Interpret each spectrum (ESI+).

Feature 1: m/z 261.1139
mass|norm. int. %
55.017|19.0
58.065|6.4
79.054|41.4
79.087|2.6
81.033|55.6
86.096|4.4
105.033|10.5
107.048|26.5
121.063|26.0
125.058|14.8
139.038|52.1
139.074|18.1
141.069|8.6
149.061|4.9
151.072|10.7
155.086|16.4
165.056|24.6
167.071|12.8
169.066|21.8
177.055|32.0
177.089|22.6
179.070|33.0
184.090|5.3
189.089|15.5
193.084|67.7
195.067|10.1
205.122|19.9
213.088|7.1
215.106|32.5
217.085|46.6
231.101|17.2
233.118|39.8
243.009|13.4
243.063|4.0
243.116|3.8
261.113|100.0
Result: Ion formula C15H17O4+; adduct and structure open. RT = 4.5 min.
Annotated peaks: 55.017 C3H3O+ | 79.054 C6H7+ | 81.033 C5H5O+ | 105.033 C7H5O+ | 107.048 C7H7O+ | 121.063 C8H9O+ | 139.038 C7H7O3+ | 141.069 C11H9+ | 155.086 C12H11+ | 167.071 C9H11O3+ (loss of C6H6O) | 177.055 C10H9O3+ (loss of C5H8O) | 177.089 C11H13O2+ (loss of C4H4O2) | 179.070 C10H11O3+ (loss of C5H6O) | 189.089 C12H13O2+ (loss of C3H4O2) | 193.084 C11H13O3+ (loss of C4H4O) | 205.122 C13H17O2+ (loss of C2O2) | 215.106 C14H15O2+ (loss of CH2O2) | 217.085 C13H13O3+ (loss of C2H4O) | 231.101 C14H15O3+ (loss of CH2O) | 233.118 C14H17O3+ (loss of CO) | 261.113 C15H17O4+ (precursor)

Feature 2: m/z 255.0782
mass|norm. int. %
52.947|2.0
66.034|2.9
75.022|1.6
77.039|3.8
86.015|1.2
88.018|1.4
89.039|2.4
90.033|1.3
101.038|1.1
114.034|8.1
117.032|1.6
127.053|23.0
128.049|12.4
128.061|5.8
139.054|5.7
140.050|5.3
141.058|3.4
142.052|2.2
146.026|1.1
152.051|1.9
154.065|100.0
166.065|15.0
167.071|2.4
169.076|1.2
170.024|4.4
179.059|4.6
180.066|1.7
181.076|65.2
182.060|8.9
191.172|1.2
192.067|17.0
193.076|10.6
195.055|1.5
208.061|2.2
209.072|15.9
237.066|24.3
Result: Likely formula C14H10N2O3 ([M+H]+, ion C14H11N2O3+). RT = 4.6 min.
Annotated peaks: 127.053 C10H7+ | 128.049 C9H6N+ | 139.054 C11H7+ | 140.050 C10H6N+ | 154.065 C11H8N+ | 166.065 C12H8N+ (loss of C2H3NO3) | 179.059 C12H7N2+ (loss of C2H4O3) | 181.076 C12H9N2+ (loss of C2H2O3) | 182.060 C12H8NO+ (loss of C2H3NO2) | 192.067 C13H8N2+• | 193.076 C13H9N2+ (loss of CH2O3) | 209.072 C13H9N2O+ (loss of CH2O2) | 237.066 C14H9N2O2+ (loss of H2O)
Candidates for C14H10N2O3 [M+H]+, with the chance of each: 4-oxo-7-pyrrol-1-yl-1H-quinoline-3-carboxylic acid, O=C(O)c1c[nH]c2cc(-n3cccc3)ccc2c1=O: 0.16 | 4-oxo-2-(1H-pyrrol-2-yl)-3H-quinoline-3-carboxylic acid, O=C(O)C1C(=O)c2ccccc2N=C1c1ccc[nH]1: 0.13 | 1-oxo-4-(1H-pyrrol-2-yl)-2H-isoquinoline-3-carboxylic acid, O=C(O)c1[nH]c(=O)c2ccccc2c1-c1ccc[nH]1: 0.05 | 2-oxo-7-pyrrol-1-yl-1H-quinoline-3-carboxylic acid, O=C(O)c1cc2ccc(-n3cccc3)cc2[nH]c1=O: 0.04 | O=C1Nc2ccccc2C1=Cc1cc(C(=O)O)c[nH]1: 0.03 | none of these: 0.59

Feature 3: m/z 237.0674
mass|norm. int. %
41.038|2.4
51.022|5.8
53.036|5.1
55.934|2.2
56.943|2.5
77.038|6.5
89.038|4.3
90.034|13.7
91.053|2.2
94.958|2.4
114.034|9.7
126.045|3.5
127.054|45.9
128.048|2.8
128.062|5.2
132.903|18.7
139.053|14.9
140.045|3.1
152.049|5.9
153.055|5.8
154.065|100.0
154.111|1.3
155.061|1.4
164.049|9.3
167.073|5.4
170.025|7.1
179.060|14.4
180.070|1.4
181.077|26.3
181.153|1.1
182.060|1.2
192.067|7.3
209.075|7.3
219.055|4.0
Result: Ion formula C14H9N2O2+; adduct and structure open. RT = 4.6 min.
Annotated peaks: 51.022 C4H3+ | 77.038 C6H5+ | 89.038 C7H5+ | 90.034 C6H4N+ | 127.054 C10H7+ | 139.053 C11H7+ (loss of C3H2N2O2) | 152.049 C11H6N+ (loss of C3H3NO2) | 154.065 C11H8N+ (loss of C3HNO2) | 179.060 C12H7N2+ (loss of C2H2O2)

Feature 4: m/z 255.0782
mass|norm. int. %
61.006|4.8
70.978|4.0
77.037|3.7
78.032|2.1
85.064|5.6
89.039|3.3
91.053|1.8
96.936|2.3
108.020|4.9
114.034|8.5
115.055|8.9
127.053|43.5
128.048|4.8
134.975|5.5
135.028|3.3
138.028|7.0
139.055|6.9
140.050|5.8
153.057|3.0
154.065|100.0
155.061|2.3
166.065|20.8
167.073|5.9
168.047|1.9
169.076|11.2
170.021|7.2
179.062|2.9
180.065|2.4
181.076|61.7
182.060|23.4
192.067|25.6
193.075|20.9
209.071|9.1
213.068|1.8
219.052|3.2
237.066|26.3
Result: Likely formula C14H10N2O3 ([M+H]+, ion C14H11N2O3+). RT = 4.6 min.
Annotated peaks: 127.053 C10H7+ | 128.048 C9H6N+ | 140.050 C10H6N+ | 154.065 C11H8N+ | 166.065 C12H8N+ (loss of C2H3NO3) | 169.076 C11H9N2+ (loss of C3H2O3) | 181.076 C12H9N2+ (loss of C2H2O3) | 182.060 C12H8NO+ (loss of C2H3NO2) | 192.067 C13H8N2+• | 193.075 C13H9N2+ (loss of CH2O3) | 209.071 C13H9N2O+ (loss of CH2O2) | 237.066 C14H9N2O2+ (loss of H2O)
Candidates for C14H10N2O3 [M+H]+, with the chance of each: 4-oxo-7-pyrrol-1-yl-1H-quinoline-3-carboxylic acid, O=C(O)c1c[nH]c2cc(-n3cccc3)ccc2c1=O: 0.16 | 4-oxo-2-(1H-pyrrol-2-yl)-3H-quinoline-3-carboxylic acid, O=C(O)C1C(=O)c2ccccc2N=C1c1ccc[nH]1: 0.13 | 1-oxo-4-(1H-pyrrol-2-yl)-2H-isoquinoline-3-carboxylic acid, O=C(O)c1[nH]c(=O)c2ccccc2c1-c1ccc[nH]1: 0.05 | 2-oxo-7-pyrrol-1-yl-1H-quinoline-3-carboxylic acid, O=C(O)c1cc2ccc(-n3cccc3)cc2[nH]c1=O: 0.04 | O=C1Nc2ccccc2C1=Cc1cc(C(=O)O)c[nH]1: 0.03 | none of these: 0.59

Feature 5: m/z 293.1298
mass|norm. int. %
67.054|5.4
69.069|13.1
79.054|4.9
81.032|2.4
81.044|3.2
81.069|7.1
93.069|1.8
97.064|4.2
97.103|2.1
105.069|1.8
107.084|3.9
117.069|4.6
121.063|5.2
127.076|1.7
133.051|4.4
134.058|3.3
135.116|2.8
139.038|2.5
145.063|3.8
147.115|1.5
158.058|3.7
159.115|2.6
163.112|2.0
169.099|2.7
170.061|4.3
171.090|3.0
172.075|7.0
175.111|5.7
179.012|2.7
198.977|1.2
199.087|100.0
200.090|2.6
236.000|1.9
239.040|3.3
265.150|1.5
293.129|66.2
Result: Likely formula C18H16N2O2 ([M+H]+, ion C18H17N2O2+). RT = 4.6 min.
Annotated peaks: 67.054 C5H7+ | 69.069 C5H9+ | 79.054 C6H7+ | 81.069 C6H9+ | 97.064 C6H9O+ | 117.069 C9H9+ | 172.075 C11H10NO+ | 199.087 C12H11N2O+ (loss of C6H6O) | 293.129 C18H17N2O2+ (precursor)
Candidates for C18H16N2O2 [M+H]+, with the chance of each: 4-({5-[(4-hydroxyphenyl)methyl]pyrazin-2-yl}methyl)phenol, Oc1ccc(Cc2cnc(Cc3ccc(O)cc3)cn2)cc1: 0.39 | Lentzeacin C, Oc1ccc(Cc2cncc(Cc3ccc(O)cc3)n2)cc1: 0.21 | none of these: 0.40

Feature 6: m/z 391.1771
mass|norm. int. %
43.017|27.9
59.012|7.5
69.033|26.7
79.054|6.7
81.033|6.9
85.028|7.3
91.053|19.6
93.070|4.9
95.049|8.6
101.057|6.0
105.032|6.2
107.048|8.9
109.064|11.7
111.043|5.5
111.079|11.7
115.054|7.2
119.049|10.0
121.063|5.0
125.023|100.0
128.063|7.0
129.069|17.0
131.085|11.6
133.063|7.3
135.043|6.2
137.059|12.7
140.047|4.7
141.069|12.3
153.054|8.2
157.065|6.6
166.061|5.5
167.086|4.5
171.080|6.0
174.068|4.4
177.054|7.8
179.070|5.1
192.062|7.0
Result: Likely formula C21H26O7 ([M+H]+, ion C21H27O7+). RT = 4.6 min.
Annotated peaks: 43.017 C2H3O+ | 59.012 C2H3O2+ | 69.033 C4H5O+ | 79.054 C6H7+ | 81.033 C5H5O+ | 85.028 C4H5O2+ | 91.053 C7H7+ | 93.070 C7H9+ | 95.049 C6H7O+ | 107.048 C7H7O+ | 109.064 C7H9O+ | 111.043 C6H7O2+ | 111.079 C7H11O+ | 115.054 C9H7+ | 119.049 C8H7O+ | 125.023 C6H5O3+ | 129.069 C10H9+ | 131.085 C10H11+ | 135.043 C8H7O2+ | 137.059 C8H9O2+ | 141.069 C11H9+ | 153.054 C8H9O3+ | 157.065 C11H9O+ | 167.086 C13H11+ | 171.080 C12H11O+ | 177.054 C10H9O3+ | 179.070 C10H11O3+
Candidates for C21H26O7 [M+H]+, with the chance of each: COc1cc(C=CC=CC=CC2OC3OC(C)C(C)(O)C3(C)C2O)oc(=O)c1 (in silico): 0.09 | Cc1c(O)cc(=O)oc1C=CC=CC=CC1OC2OC(C)C(C)(O)C2(C)C1O (in silico): 0.04 | none of these: 0.87

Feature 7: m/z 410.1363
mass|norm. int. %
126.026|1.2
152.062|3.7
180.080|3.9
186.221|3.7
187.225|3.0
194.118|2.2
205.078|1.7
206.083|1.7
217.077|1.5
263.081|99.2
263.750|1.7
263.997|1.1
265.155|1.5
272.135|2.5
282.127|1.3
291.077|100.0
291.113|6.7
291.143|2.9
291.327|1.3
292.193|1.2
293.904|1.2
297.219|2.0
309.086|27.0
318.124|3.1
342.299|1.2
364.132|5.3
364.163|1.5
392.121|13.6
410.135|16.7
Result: Likely formula C21H19N3O6 ([M+H]+, ion C21H20N3O6+). RT = 4.6 min.
Annotated peaks: 263.081 C16H11N2O2+ | 291.077 C17H11N2O3+ | 291.113 C18H15N2O2+ | 309.086 C17H13N2O4+ | 392.121 C21H18N3O5+ (loss of H2O) | 410.135 C21H20N3O6+ (precursor)

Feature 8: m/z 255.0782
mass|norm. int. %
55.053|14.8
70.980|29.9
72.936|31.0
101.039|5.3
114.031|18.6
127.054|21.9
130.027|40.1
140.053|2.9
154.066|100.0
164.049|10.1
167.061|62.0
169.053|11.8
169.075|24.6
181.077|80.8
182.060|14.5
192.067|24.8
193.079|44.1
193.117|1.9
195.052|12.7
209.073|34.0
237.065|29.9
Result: Likely formula C14H10N2O3 ([M+H]+, ion C14H11N2O3+). RT = 4.6 min.
Annotated peaks: 101.039 C8H5+ | 127.054 C10H7+ | 154.066 C11H8N+ | 167.061 C11H7N2+ (loss of C3H4O3) | 169.075 C11H9N2+ (loss of C3H2O3) | 182.060 C12H8NO+ (loss of C2H3NO2) | 192.067 C13H8N2+• | 237.065 C14H9N2O2+ (loss of H2O)
Candidates for C14H10N2O3 [M+H]+, with the chance of each: 1-oxo-4-(1H-pyrrol-2-yl)-2H-isoquinoline-3-carboxylic acid, O=C(O)c1[nH]c(=O)c2ccccc2c1-c1ccc[nH]1: 0.15 | O=C1OC(CO)c2c1ncc1[nH]c3ccccc3c21: 0.11 | none of these: 0.74

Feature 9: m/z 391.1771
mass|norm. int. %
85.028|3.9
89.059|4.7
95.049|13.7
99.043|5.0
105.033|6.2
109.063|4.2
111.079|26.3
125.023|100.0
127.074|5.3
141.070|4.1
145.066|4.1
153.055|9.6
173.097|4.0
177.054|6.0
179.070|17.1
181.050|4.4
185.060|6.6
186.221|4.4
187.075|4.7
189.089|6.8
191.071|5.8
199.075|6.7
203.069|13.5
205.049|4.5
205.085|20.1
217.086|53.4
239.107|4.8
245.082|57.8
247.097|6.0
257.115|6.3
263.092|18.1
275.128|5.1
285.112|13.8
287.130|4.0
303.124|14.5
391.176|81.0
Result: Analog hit: Asteltoxin C | COc1cc(=O)oc(C=CC=CC=CC2OC3OC(C)C(C)(O)C3(C)C2O)c1C | [M+H]+ | delta -14.0157 | -CH2. 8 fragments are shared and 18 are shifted. Formula C21H26O7, [M+H]+. Probably one CH2 fewer (demethylated form or lower homolog); the site is not known. The scaffold is a hypothesis. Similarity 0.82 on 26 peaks. RT = 4.6 min.
Annotated peaks: 89.059 C4H9O2+ | 95.049 C6H7O+ | 105.033 C7H5O+ | 109.063 C7H9O+ | 111.079 C7H11O+ | 125.023 C6H5O3+ | 153.055 C8H9O3+ | 177.054 C10H9O3+ | 179.070 C10H11O3+ | 185.060 C12H9O2+ | 187.075 C12H11O2+ | 189.089 C12H13O2+ | 191.071 C11H11O3+ | 199.075 C13H11O2+ | 203.069 C12H11O3+ | 205.085 C12H13O3+ | 217.086 C13H13O3+ | 245.082 C14H13O4+ | 247.097 C14H15O4+ | 257.115 C16H17O3+ | 263.092 C14H15O5+ | 275.128 C16H19O4+ | 285.112 C17H17O4+ | 303.124 C17H19O5+ (loss of C4H8O2) | 391.176 C21H27O7+ (precursor)

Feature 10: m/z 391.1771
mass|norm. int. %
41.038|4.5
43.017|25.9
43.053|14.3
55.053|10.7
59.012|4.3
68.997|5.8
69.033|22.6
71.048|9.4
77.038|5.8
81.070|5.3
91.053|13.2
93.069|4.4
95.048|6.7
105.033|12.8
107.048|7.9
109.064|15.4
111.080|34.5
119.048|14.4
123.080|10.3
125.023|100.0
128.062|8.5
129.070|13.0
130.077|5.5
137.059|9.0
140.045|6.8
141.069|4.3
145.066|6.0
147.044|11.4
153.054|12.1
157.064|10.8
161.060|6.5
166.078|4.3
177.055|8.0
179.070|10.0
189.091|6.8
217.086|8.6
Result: Likely formula C21H26O7 ([M+H]+, ion C21H27O7+). RT = 4.6 min.
Annotated peaks: 41.038 C3H5+ | 43.017 C2H3O+ | 43.053 C3H7+ | 55.053 C4H7+ | 59.012 C2H3O2+ | 68.997 C3HO2+ | 69.033 C4H5O+ | 71.048 C4H7O+ | 77.038 C6H5+ | 81.070 C6H9+ | 91.053 C7H7+ | 93.069 C7H9+ | 95.048 C6H7O+ | 105.033 C7H5O+ | 107.048 C7H7O+ | 109.064 C7H9O+ | 111.080 C7H11O+ | 119.048 C8H7O+ | 123.080 C8H11O+ | 125.023 C6H5O3+ | 129.070 C10H9+ | 137.059 C8H9O2+ | 141.069 C11H9+ | 147.044 C9H7O2+ | 153.054 C8H9O3+ | 157.064 C11H9O+ | 177.055 C10H9O3+ | 179.070 C10H11O3+ | 189.091 C12H13O2+ | 217.086 C13H13O3+
Candidates for C21H26O7 [M+H]+, with the chance of each: COc1cc(C=CC=CC=CC2OC3OC(C)C(C)(O)C3(C)C2O)oc(=O)c1 (in silico): 0.09 | Cc1c(O)cc(=O)oc1C=CC=CC=CC1OC2OC(C)C(C)(O)C2(C)C1O (in silico): 0.04 | none of these: 0.87

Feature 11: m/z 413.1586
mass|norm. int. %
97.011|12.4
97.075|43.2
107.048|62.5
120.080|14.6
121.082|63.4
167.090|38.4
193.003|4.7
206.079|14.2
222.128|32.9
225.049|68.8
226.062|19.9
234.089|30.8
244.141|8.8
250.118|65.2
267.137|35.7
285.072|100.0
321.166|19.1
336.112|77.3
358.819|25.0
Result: Unassigned. RT = 4.6 min

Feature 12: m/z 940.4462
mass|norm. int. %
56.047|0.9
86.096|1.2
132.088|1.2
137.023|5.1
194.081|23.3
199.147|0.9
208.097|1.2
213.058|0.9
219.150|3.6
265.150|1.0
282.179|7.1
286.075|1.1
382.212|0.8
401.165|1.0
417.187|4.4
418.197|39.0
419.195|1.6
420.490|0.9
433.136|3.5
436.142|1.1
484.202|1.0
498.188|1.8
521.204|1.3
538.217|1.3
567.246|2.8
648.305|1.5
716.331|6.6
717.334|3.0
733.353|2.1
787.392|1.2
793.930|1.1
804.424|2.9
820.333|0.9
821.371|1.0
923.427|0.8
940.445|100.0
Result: Not annotated. RT = 4.7 min

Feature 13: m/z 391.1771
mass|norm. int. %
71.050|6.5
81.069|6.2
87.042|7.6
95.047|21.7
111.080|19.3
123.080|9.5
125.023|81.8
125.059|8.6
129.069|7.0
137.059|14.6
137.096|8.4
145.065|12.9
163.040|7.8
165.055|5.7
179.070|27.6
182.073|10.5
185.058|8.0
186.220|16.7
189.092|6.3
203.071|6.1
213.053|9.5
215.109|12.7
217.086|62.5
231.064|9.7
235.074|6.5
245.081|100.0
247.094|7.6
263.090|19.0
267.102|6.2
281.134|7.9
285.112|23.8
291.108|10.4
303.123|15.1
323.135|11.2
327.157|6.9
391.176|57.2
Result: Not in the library, but it fragments like Asteltoxin C (COc1cc(=O)oc(C=CC=CC=CC2OC3OC(C)C(C)(O)C3(C)C2O)c1C) offset by -14.0157 = -CH2. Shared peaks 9, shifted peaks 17. That gives C21H26O7 ([M+H]+). Treat the relationship as a lead only. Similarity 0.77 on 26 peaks. RT = 4.7 min.
Annotated peaks: 111.080 C7H11O+ | 123.080 C8H11O+ | 125.023 C6H5O3+ | 125.059 C7H9O2+ | 129.069 C10H9+ | 137.059 C8H9O2+ | 145.065 C10H9O+ | 165.055 C9H9O3+ | 179.070 C10H11O3+ | 203.071 C12H11O3+ | 213.053 C13H9O3+ | 217.086 C13H13O3+ | 245.081 C14H13O4+ | 247.094 C14H15O4+ | 263.090 C14H15O5+ | 285.112 C17H17O4+ | 303.123 C17H19O5+ (loss of C4H8O2) | 391.176 C21H27O7+ (precursor)

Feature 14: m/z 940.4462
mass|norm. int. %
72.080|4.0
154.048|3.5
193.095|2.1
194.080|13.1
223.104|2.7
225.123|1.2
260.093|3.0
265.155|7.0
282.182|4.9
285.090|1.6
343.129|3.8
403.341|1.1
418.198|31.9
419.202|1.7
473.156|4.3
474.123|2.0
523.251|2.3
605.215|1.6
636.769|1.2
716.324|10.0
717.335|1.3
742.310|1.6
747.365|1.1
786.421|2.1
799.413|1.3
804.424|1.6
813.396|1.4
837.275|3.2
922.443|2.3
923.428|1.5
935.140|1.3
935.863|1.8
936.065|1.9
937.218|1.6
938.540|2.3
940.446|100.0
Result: No confident match or formula. RT = 4.7 min

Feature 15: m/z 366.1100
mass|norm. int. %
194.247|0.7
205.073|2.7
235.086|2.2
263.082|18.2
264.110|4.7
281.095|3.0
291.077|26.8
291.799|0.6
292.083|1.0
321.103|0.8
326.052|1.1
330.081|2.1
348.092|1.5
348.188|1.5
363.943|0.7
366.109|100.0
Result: Likely formula C19H15N3O5 ([M+H]+, ion C19H16N3O5+). RT = 4.7 min.
Annotated peaks: 205.073 C11H11NO3+• | 235.086 C15H11N2O+ | 263.082 C16H11N2O2+ | 291.077 C17H11N2O3+ (loss of C2H5NO2) | 366.109 C19H16N3O5+ (precursor)
Candidates for C19H15N3O5 [M+H]+, with the chance of each: O=C(O)CNC(=O)c1cc2c([nH]c3ccccc32)c(-c2ccc(CO)o2)n1 (in silico): 0.14 | O=C(O)CNC(=O)c1cccc(Nc2c(Nc3ccccc3)c(=O)c2=O)c1: 0.05 | O=C(O)CNC(=O)c1nc(-c2ccc(Oc3ccccc3)cn2)ccc1O: 0.04 | none of these: 0.77

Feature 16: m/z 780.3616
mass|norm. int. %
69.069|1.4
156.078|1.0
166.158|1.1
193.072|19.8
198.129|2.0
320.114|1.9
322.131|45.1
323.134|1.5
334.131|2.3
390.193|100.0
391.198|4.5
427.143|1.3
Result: Unassigned. RT = 4.7 min

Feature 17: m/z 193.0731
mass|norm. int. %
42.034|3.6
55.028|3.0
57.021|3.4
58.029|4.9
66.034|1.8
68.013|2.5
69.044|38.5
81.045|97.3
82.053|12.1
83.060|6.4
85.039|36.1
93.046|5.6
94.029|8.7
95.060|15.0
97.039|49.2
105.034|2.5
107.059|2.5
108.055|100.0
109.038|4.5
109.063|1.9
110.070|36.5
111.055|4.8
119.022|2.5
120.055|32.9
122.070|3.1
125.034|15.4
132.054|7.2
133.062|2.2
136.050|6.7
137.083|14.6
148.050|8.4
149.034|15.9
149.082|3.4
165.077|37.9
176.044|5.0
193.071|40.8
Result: Ion formula C8H9N4O2+; adduct and structure open. RT = 4.7 min.
Annotated peaks: 58.029 C2H4NO+ | 69.044 C3H5N2+ | 81.045 C4H5N2+ | 83.060 C4H7N2+ | 85.039 C3H5N2O+ | 94.029 C5H4NO+ (loss of C3H5N3O) | 95.060 C5H7N2+ (loss of C3H2N2O2) | 97.039 C4H5N2O+ (loss of C4H4N2O) | 108.055 C5H6N3+ (loss of C3H3NO2) | 110.070 C5H8N3+ (loss of C3HNO2) | 111.055 C5H7N2O+ (loss of C3H2N2O) | 120.055 C6H6N3+ (loss of C2H3NO2) | 125.034 C5H5N2O2+ (loss of C3H4N2) | 132.054 C7H6N3+ (loss of CH3NO2) | 136.050 C6H6N3O+ (loss of C2H3NO) | 137.083 C6H9N4+ (loss of C2O2) | 148.050 C7H6N3O+ (loss of CH3NO) | 149.034 C7H5N2O2+ (loss of CH4N2) | 165.077 C7H9N4O+ (loss of CO) | 176.044 C8H6N3O2+ (loss of NH3) | 193.071 C8H9N4O2+ (precursor)

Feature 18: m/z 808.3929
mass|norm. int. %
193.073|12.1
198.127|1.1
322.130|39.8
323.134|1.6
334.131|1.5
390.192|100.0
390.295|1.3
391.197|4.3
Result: Not annotated. RT = 4.8 min

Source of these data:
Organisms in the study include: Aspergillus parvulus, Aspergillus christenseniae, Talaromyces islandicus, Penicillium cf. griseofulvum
Mass spectrometer: 6545 Q-TOF LC/MS
Study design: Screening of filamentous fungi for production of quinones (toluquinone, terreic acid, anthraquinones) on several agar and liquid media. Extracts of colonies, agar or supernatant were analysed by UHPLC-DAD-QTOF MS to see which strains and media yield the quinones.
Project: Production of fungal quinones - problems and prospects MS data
Keywords: Penicillium, quinones, toluquinone, terreic acid, anthraquinones
